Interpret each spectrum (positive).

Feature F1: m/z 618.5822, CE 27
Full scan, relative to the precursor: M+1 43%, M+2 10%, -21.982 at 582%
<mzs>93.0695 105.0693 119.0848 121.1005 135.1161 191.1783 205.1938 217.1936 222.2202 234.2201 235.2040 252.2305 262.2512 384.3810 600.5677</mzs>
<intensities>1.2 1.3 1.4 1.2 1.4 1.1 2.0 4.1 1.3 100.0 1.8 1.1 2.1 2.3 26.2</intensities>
Ion formula C40H76NO3+; adduct and structure open. Class: Sphingolipids. Retention 12.7 min.
Peak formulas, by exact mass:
- 217.1936 = C16H25+
- 234.2201 = C16H28N+
- 600.5677 = C40H74NO2+ (loss of H2O)

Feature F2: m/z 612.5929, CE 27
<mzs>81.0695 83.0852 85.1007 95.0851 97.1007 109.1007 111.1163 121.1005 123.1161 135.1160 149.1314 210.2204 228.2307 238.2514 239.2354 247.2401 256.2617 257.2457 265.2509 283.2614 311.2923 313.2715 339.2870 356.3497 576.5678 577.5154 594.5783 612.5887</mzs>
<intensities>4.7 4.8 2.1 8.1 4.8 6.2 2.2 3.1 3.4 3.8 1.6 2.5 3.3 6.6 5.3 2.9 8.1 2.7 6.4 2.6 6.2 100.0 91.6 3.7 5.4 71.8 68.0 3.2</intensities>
Ion formula C38H78NO4+; adduct and structure open. Class: Glycerolipids. Retention 12.7 min.
Peak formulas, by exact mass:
- 81.0695 = C6H9+
- 83.0852 = C6H11+
- 95.0851 = C7H11+
- 97.1007 = C7H13+
- 109.1007 = C8H13+
- 238.2514 = C16H32N+
- 239.2354 = C16H31O+
- 256.2617 = C16H34NO+
- 265.2509 = C18H33O+
- 311.2923 = C20H39O2+
- 313.2715 = C19H37O3+
- 576.5678 = C38H74NO2+ (loss of 2 H2O)
- 594.5783 = C38H76NO3+ (loss of H2O)
- 612.5887 = precursor

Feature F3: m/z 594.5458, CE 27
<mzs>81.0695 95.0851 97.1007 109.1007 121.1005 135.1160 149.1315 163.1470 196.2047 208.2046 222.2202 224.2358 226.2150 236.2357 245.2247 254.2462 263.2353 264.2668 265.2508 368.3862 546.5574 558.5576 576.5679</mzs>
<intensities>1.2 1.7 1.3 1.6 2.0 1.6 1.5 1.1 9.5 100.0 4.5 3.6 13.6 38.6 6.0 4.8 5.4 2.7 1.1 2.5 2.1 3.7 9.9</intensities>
Ion formula C37H72NO4+; adduct and structure open. Retention 12.8 min.
Peak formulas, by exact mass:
- 196.2047 = C13H26N+
- 208.2046 = C14H26N+
- 222.2202 = C15H28N+
- 226.2150 = C14H28NO+
- 236.2357 = C16H30N+
- 245.2247 = C18H29+
- 254.2462 = C16H32NO+
- 263.2353 = C18H31O+

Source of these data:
Sample origin: Helicoverpa armigera
Instrument: Thermo Fusion Tribrid Orbitrap
This injection: method: positive mode; treatment: artificial diet (control); medium: artificial diet; time: mid response (12-24 h); material: whole larvae; sample source: Mid
Dataset: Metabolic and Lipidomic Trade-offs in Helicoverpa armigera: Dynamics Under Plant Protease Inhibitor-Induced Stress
